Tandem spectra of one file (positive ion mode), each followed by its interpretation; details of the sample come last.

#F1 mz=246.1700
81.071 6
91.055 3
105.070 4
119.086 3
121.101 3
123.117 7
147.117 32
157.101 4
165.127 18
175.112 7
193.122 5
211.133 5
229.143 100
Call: The ion is C12H24NO4+. Class: Fatty Acyls. Estimated probability 1.00. Eluted at 413 s.
Peak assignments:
- 229.143 = C12H21O4+
- 211.133 = C12H19O3+
- 193.122 = C12H17O2+
- 175.112 = C12H15O+
- 165.127 = C11H17O+
- 157.101 = C12H13+
- 147.117 = C11H15+
- 123.117 = C9H15+
- 105.070 = C8H9+
- 81.071 = C6H9+

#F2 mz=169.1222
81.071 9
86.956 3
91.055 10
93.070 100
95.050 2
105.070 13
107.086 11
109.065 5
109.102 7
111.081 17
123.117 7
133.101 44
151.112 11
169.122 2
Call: Likely formula C10H16O2 ([M+H]+, ion C10H17O2+). Estimated probability 0.85. Eluted at 365 s.
Peak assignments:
- 169.122 = precursor
- 151.112 = C10H15O+
- 133.101 = C10H13+
- 123.117 = C9H15+
- 111.081 = C7H11O+
- 109.102 = C8H13+
- 109.065 = C7H9O+
- 107.086 = C8H11+
- 105.070 = C8H9+
- 93.070 = C7H9+
- 91.055 = C7H7+
- 81.071 = C6H9+

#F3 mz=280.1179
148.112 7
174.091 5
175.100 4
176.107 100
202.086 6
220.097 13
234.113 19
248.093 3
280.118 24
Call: Likely formula C14H17NO5 ([M+H]+, ion C14H18NO5+). Class: Carboxylic acids and derivatives. Estimated probability 0.73. Eluted at 356 s.
Peak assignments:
- 280.118 = precursor
- 234.113 = C13H16NO3+
- 220.097 = C12H14NO3+
- 202.086 = C12H12NO2+
- 176.107 = C11H14NO+
- 174.091 = C11H12NO+
- 148.112 = C10H14N+

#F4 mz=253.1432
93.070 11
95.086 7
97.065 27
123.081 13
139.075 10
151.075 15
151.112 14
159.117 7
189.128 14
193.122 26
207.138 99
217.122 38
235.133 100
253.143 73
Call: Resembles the [M+H]+ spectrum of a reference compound (CC(C(=O)O)=C1CCC2(C)CCC(O)C(C)C2C1=O, m/z 267.1591); the precursor differs by -CH2. So [M+H]+ of C14H20O4. The link is tentative. Eluted at 358 s.
Peak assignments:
- 253.143 = precursor
- 235.133 = C14H19O3+
- 217.122 = C14H17O2+
- 207.138 = C13H19O2+
- 193.122 = C12H17O2+
- 189.128 = C13H17O+
- 159.117 = C12H15+
- 151.112 = C10H15O+
- 123.081 = C8H11O+
- 97.065 = C6H9O+
- 95.086 = C7H11+
- 93.070 = C7H9+

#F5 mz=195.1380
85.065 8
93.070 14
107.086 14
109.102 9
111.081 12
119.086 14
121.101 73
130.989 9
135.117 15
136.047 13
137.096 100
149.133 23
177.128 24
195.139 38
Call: The ion is C12H19O2+. Estimated probability 1.00. Eluted at 407 s.
Peak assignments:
- 195.139 = precursor
- 177.128 = C12H17O+
- 149.133 = C11H17+
- 137.096 = C9H13O+
- 135.117 = C10H15+
- 121.101 = C9H13+
- 119.086 = C9H11+
- 111.081 = C7H11O+
- 109.102 = C8H13+
- 107.086 = C8H11+
- 93.070 = C7H9+
- 85.065 = C5H9O+

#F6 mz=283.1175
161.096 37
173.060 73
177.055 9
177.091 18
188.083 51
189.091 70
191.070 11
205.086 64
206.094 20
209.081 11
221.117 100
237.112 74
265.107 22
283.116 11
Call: Likely formula C14H18O6 ([M+H]+, ion C14H19O6+). Estimated probability 0.76. Eluted at 405 s.
Chance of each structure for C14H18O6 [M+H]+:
- COC1=C(OC)C(=O)C(C(C)(C)CC(=O)O)=C(C)C1=O, p=0.07
- COc1cc(C2OC(=O)C(C)(O)C2C)cc(OC)c1O (in silico), p=0.04
- something else, p=0.89
Peak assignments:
- 283.116 = precursor
- 265.107 = C14H17O5+
- 237.112 = C13H17O4+
- 221.117 = C13H17O3+
- 209.081 = C11H13O4+
- 206.094 = C12H14O3+•
- 205.086 = C12H13O3+
- 191.070 = C11H11O3+
- 189.091 = C12H13O2+
- 188.083 = C12H12O2+•
- 177.091 = C11H13O2+
- 177.055 = C10H9O3+
- 173.060 = C11H9O2+
- 161.096 = C11H13O+

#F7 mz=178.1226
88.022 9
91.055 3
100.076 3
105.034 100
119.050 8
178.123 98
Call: The ion is C11H16NO+. Estimated probability 1.00. Eluted at 400 s.
Peak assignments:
- 178.123 = precursor
- 119.050 = C8H7O+
- 105.034 = C7H5O+

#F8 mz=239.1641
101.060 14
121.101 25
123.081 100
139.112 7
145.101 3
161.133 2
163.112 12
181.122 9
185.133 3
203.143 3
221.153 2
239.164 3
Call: The ion is C14H23O3+. Estimated probability 0.97. Eluted at 406 s.
Peak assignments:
- 239.164 = precursor
- 181.122 = C11H17O2+
- 163.112 = C11H15O+
- 139.112 = C9H15O+
- 123.081 = C8H11O+
- 121.101 = C9H13+
- 101.060 = C5H9O2+

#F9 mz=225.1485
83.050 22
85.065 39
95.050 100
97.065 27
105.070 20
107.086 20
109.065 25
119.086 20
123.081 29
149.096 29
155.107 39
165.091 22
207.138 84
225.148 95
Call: The ion is C13H21O3+. Estimated probability 1.00. Eluted at 395 s.
Peak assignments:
- 225.148 = precursor
- 207.138 = C13H19O2+
- 165.091 = C10H13O2+
- 155.107 = C9H15O2+
- 149.096 = C10H13O+
- 123.081 = C8H11O+
- 119.086 = C9H11+
- 109.065 = C7H9O+
- 107.086 = C8H11+
- 105.070 = C8H9+
- 97.065 = C6H9O+
- 95.050 = C6H7O+
- 85.065 = C5H9O+
- 83.050 = C5H7O+

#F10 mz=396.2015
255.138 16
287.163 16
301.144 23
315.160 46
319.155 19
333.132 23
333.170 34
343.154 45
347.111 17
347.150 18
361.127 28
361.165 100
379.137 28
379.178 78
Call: Likely formula C20H26O7 ([M+NH4]+, ion C20H30NO7+). Estimated probability 0.96. Eluted at 355 s.
Peak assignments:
- 361.165 = C20H25O6+
- 347.150 = C19H23O6+
- 343.154 = C20H23O5+
- 333.170 = C19H25O5+
- 319.155 = C18H23O5+
- 315.160 = C19H23O4+
- 301.144 = C18H21O4+
- 255.138 = C17H19O2+

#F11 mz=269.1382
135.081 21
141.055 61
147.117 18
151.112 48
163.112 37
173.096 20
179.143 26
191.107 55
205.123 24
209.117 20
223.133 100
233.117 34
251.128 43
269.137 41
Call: The ion is C14H21O5+. Estimated probability 1.00. Eluted at 380 s.
Peak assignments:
- 269.137 = precursor
- 251.128 = C14H19O4+
- 233.117 = C14H17O3+
- 223.133 = C13H19O3+
- 209.117 = C12H17O3+
- 205.123 = C13H17O2+
- 191.107 = C12H15O2+
- 179.143 = C12H19O+
- 173.096 = C12H13O+
- 163.112 = C11H15O+
- 151.112 = C10H15O+
- 147.117 = C11H15+
- 141.055 = C7H9O3+
- 135.081 = C9H11O+

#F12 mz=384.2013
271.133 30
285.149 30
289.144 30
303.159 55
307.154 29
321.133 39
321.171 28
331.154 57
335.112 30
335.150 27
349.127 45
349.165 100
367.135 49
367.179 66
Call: Likely formula C19H26O7 ([M+NH4]+, ion C19H30NO7+). Estimated probability 0.96. Eluted at 358 s.
Peak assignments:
- 349.165 = C19H25O6+
- 335.150 = C18H23O6+
- 331.154 = C19H23O5+
- 321.171 = C18H25O5+
- 307.154 = C17H23O5+
- 303.159 = C18H23O4+
- 289.144 = C17H21O4+
- 285.149 = C18H21O3+
- 271.133 = C17H19O3+

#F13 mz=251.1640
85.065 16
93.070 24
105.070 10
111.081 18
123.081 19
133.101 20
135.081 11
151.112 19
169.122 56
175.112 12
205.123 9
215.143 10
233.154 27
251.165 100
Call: The ion is C15H23O3+. Estimated probability 1.00. Eluted at 382 s.
Peak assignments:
- 251.165 = precursor
- 233.154 = C15H21O2+
- 215.143 = C15H19O+
- 205.123 = C13H17O2+
- 175.112 = C12H15O+
- 169.122 = C10H17O2+
- 151.112 = C10H15O+
- 135.081 = C9H11O+
- 133.101 = C10H13+
- 123.081 = C8H11O+
- 111.081 = C7H11O+
- 105.070 = C8H9+
- 93.070 = C7H9+
- 85.065 = C5H9O+

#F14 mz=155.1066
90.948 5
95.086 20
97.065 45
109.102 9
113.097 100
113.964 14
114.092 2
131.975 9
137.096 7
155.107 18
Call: The ion is C9H15O2+. Estimated probability 1.00. Co-elutes with F9, which gives this ion as a fragment: possibly formed in the source. Eluted at 392 s.
Peak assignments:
- 155.107 = precursor
- 137.096 = C9H13O+
- 113.097 = C7H13O+
- 109.102 = C8H13+
- 97.065 = C6H9O+
- 95.086 = C7H11+

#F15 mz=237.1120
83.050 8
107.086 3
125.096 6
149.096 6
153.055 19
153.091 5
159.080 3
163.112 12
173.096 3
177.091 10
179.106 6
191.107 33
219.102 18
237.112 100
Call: Likely formula C13H16O4 ([M+H]+, ion C13H17O4+). Estimated probability 0.88. Eluted at 377 s.
Chance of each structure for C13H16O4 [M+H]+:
- CC1(C)CC(=O)C2=C(C1)OC1OC(=O)CC21C, p=0.21
- CC1(C)CC(=O)C2=C(C1)OC1(C)OC(=O)CC21, p=0.16
- CC1(C)CC(=O)C2=C(C1)OC1(CCC(=O)O1)C2, p=0.05
- COC1=C(C)C(=O)C(C)(C2=CC(=O)OC2)CC1, p=0.05
- CC1(C)CC(=O)C2=C(C1)OC1OCC(=O)CC21, p=0.03
- something else, p=0.50
Peak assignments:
- 237.112 = precursor
- 219.102 = C13H15O3+
- 191.107 = C12H15O2+
- 179.106 = C11H15O2+
- 177.091 = C11H13O2+
- 173.096 = C12H13O+
- 163.112 = C11H15O+
- 159.080 = C11H11O+
- 153.091 = C9H13O2+
- 153.055 = C8H9O3+
- 149.096 = C10H13O+
- 125.096 = C8H13O+
- 107.086 = C8H11+
- 83.050 = C5H7O+

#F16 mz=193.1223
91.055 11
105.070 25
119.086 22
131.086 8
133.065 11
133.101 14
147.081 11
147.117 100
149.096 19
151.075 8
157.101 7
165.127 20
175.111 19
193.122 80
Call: The ion is C12H17O2+. Possibly formed in the source. Estimated probability 1.00. Eluted at 386 s.
Peak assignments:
- 193.122 = precursor
- 175.111 = C12H15O+
- 165.127 = C11H17O+
- 157.101 = C12H13+
- 151.075 = C9H11O2+
- 149.096 = C10H13O+
- 147.117 = C11H15+
- 147.081 = C10H11O+
- 133.101 = C10H13+
- 133.065 = C9H9O+
- 131.086 = C10H11+
- 119.086 = C9H11+
- 105.070 = C8H9+
- 91.055 = C7H7+

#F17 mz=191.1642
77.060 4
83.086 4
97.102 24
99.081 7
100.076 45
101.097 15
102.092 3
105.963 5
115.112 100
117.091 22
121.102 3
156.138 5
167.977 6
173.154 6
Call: Likely formula C10H22O3 ([M+H]+, ion C10H23O3+). Estimated probability 0.95. Eluted at 410 s.
Chance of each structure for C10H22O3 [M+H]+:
- 1-(1-butoxypropan-2-yloxy)propan-2-ol, CCCCOCC(C)OCC(C)O, p=0.22
- something else, p=0.78
Peak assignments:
- 173.154 = C10H21O2+
- 117.091 = C6H13O2+
- 115.112 = C7H15O+
- 101.097 = C6H13O+
- 99.081 = C6H11O+
- 97.102 = C7H13+
- 77.060 = C3H9O2+

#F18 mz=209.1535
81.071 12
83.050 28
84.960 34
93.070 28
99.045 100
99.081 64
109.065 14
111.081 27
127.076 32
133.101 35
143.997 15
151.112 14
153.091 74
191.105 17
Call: The ion is C13H21O2+. Estimated probability 1.00. Eluted at 369 s.
Peak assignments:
- 153.091 = C9H13O2+
- 151.112 = C10H15O+
- 133.101 = C10H13+
- 127.076 = C7H11O2+
- 111.081 = C7H11O+
- 109.065 = C7H9O+
- 99.081 = C6H11O+
- 99.045 = C5H7O2+
- 93.070 = C7H9+
- 83.050 = C5H7O+
- 81.071 = C6H9+

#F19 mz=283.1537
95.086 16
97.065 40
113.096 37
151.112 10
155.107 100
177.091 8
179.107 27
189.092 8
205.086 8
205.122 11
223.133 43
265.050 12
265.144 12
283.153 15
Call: Likely formula C15H22O5 ([M+H]+, ion C15H23O5+). Estimated probability 0.85. Eluted at 376 s.
Chance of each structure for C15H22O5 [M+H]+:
- artemisinin, CC1CCC2C(C)C(=O)OC3OC4(C)CCC1C32OO4, p=0.46
- CC1CCC2C3(COC4OC5(C)CCC1C42OO5)CO3, p=0.12
- CC1=COC2OC3(C)CCC4C(C)C(O)CC1C24OO3, p=0.10
- 3,4-dimethyl-5-carboxypropyl-2-furanpentanoic acid, Cc1c(CCCCC(=O)O)oc(CCCC(=O)O)c1C, p=0.04
- 3,4-dimethyl-5-carboxyethyl-2-furanhexanoic acid, Cc1c(CCCCCC(=O)O)oc(CCC(=O)O)c1C, p=0.04
- something else, p=0.24
Peak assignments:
- 283.153 = precursor
- 265.144 = C15H21O4+
- 223.133 = C13H19O3+
- 205.122 = C13H17O2+
- 205.086 = C12H13O3+
- 189.092 = C12H13O2+
- 179.107 = C11H15O2+
- 177.091 = C11H13O2+
- 155.107 = C9H15O2+
- 151.112 = C10H15O+
- 113.096 = C7H13O+
- 97.065 = C6H9O+
- 95.086 = C7H11+

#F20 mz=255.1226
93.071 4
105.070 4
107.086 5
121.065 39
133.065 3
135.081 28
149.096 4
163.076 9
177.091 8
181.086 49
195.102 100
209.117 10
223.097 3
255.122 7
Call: Likely formula C13H18O5 ([M+H]+, ion C13H19O5+). Estimated probability 0.92. Eluted at 390 s.
Peak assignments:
- 255.122 = precursor
- 209.117 = C12H17O3+
- 195.102 = C11H15O3+
- 181.086 = C10H13O3+
- 177.091 = C11H13O2+
- 163.076 = C10H11O2+
- 135.081 = C9H11O+
- 121.065 = C8H9O+
- 107.086 = C8H11+
- 93.071 = C7H9+

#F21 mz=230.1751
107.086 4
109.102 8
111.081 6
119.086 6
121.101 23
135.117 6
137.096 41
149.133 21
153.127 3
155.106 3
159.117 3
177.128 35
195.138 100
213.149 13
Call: Likely formula C12H20O3 ([M+NH4]+, ion C12H24NO3+). Class: Lactones. Estimated probability 0.97. Eluted at 407 s.
Peak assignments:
- 213.149 = C12H21O3+
- 195.138 = C12H19O2+
- 177.128 = C12H17O+
- 149.133 = C11H17+
- 137.096 = C9H13O+
- 135.117 = C10H15+
- 121.101 = C9H13+
- 119.086 = C9H11+
- 111.081 = C7H11O+
- 109.102 = C8H13+
- 107.086 = C8H11+

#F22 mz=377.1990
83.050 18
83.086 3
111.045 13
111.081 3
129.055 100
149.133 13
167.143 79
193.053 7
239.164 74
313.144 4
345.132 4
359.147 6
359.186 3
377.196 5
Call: Formula C20H29N2O3P ([M+H]+), rings plus double bonds: 8. No structure assigned. Eluted at 368 s.
Peak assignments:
- 377.196 = precursor
- 149.133 = C11H17+

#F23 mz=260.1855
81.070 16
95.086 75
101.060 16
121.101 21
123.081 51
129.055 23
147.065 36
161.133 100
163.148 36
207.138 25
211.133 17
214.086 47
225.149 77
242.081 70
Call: Likely formula C13H22O4 ([M+NH4]+, ion C13H26NO4+). Estimated probability 0.95. Eluted at 362 s.
Peak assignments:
- 225.149 = C13H21O3+
- 211.133 = C12H19O3+
- 207.138 = C13H19O2+
- 163.148 = C12H19+
- 161.133 = C12H17+
- 147.065 = C6H11O4+
- 129.055 = C6H9O3+
- 123.081 = C8H11O+
- 121.101 = C9H13+
- 101.060 = C5H9O2+
- 95.086 = C7H11+
- 81.070 = C6H9+

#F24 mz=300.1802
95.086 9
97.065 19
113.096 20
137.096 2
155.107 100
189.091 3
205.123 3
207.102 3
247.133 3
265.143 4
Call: Likely formula C15H22O5 ([M+NH4]+, ion C15H26NO5+). Estimated probability 1.00. Eluted at 375 s.
Chance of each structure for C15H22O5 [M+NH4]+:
- artemisinin, CC1CCC2C(C)C(=O)OC3OC4(C)CCC1C32OO4, p=0.22
- something else, p=0.78
Peak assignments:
- 265.143 = C15H21O4+
- 155.107 = C9H15O2+
- 113.096 = C7H13O+
- 97.065 = C6H9O+
- 95.086 = C7H11+

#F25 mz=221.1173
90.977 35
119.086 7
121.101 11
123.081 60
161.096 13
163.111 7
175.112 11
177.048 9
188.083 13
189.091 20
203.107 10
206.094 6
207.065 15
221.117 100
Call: The ion is C13H17O3+. Estimated probability 0.99. Eluted at 405 s.
Peak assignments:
- 221.117 = precursor
- 206.094 = C12H14O3+•
- 203.107 = C13H15O2+
- 189.091 = C12H13O2+
- 188.083 = C12H12O2+•
- 175.112 = C12H15O+
- 163.111 = C11H15O+
- 161.096 = C11H13O+
- 123.081 = C8H11O+
- 121.101 = C9H13+
- 119.086 = C9H11+

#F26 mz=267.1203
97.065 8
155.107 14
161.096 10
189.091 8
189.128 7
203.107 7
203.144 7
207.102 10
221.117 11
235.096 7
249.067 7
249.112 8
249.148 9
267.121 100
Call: The ion is C12H20NaO5+. Another ion of the same compound would help confirm this. Estimated probability 0.98. Eluted at 367 s.
Peak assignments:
- 267.121 = precursor
- 207.102 = C12H15O3+
- 189.091 = C12H13O2+
- 161.096 = C11H13O+
- 155.107 = C9H15O2+
- 97.065 = C6H9O+

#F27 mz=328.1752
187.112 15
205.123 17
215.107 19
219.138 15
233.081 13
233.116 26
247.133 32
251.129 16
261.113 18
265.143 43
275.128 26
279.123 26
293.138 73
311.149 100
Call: Likely formula C16H22O6 ([M+NH4]+, ion C16H26NO6+). Estimated probability 0.96. Eluted at 362 s.
Peak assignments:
- 311.149 = C16H23O6+
- 279.123 = C15H19O5+
- 275.128 = C16H19O4+
- 261.113 = C15H17O4+
- 251.129 = C14H19O4+
- 247.133 = C15H19O3+
- 233.081 = C13H13O4+
- 219.138 = C14H19O2+
- 215.107 = C14H15O2+
- 205.123 = C13H17O2+
- 187.112 = C13H15O+

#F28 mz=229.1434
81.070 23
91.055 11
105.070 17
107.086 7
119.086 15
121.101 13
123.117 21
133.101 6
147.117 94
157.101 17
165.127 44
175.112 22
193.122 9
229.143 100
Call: C12H20O4, [M+H]+: FA 12:2;O2 or an isomer (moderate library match). Eluted at 413 s.
Peak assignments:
- 229.143 = precursor
- 193.122 = C12H17O2+
- 175.112 = C12H15O+
- 165.127 = C11H17O+
- 157.101 = C12H13+
- 147.117 = C11H15+
- 133.101 = C10H13+
- 123.117 = C9H15+
- 121.101 = C9H13+
- 119.086 = C9H11+
- 107.086 = C8H11+
- 105.070 = C8H9+
- 91.055 = C7H7+
- 81.070 = C6H9+

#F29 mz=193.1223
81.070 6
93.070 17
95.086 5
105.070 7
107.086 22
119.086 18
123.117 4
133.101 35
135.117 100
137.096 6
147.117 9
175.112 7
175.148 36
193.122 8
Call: The ion is C12H17O2+. Estimated probability 1.00. Eluted at 414 s.
Chance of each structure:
- Jasmonic acid, CCC=CCC1C(=O)CCC1CC(=O)O as [M+H-H2O]+, p=0.08
- CC(C)=CC12C(=O)CC1CCC2C=O as [M+H]+, p=0.03
- something else, p=0.89
Peak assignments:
- 193.122 = precursor
- 175.112 = C12H15O+
- 147.117 = C11H15+
- 137.096 = C9H13O+
- 135.117 = C10H15+
- 133.101 = C10H13+
- 123.117 = C9H15+
- 119.086 = C9H11+
- 107.086 = C8H11+
- 105.070 = C8H9+
- 95.086 = C7H11+
- 93.070 = C7H9+
- 81.070 = C6H9+

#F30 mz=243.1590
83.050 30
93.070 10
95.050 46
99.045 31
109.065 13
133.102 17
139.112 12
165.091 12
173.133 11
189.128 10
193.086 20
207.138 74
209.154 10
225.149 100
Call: Likely formula C13H22O4 ([M+H]+, ion C13H23O4+). Estimated probability 0.94. Eluted at 396 s.
Chance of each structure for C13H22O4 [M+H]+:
- CC(=O)CCC(=O)CCCCCCCC(=O)O (in silico), p=0.10
- something else, p=0.90
Peak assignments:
- 225.149 = C13H21O3+
- 207.138 = C13H19O2+
- 189.128 = C13H17O+
- 165.091 = C10H13O2+
- 139.112 = C9H15O+
- 133.102 = C10H13+
- 109.065 = C7H9O+
- 99.045 = C5H7O2+
- 95.050 = C6H7O+
- 93.070 = C7H9+
- 83.050 = C5H7O+

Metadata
Source given for the study: environmental samples
Mass spectrometer: Q Exactive
Study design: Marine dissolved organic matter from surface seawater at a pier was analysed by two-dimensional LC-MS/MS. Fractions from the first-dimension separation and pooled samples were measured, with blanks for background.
Sample metadata: material: seawater dissolved organic matter; setting: surface seawater, pier; method: acidic mobile phase
Dataset: 2D-DOM I
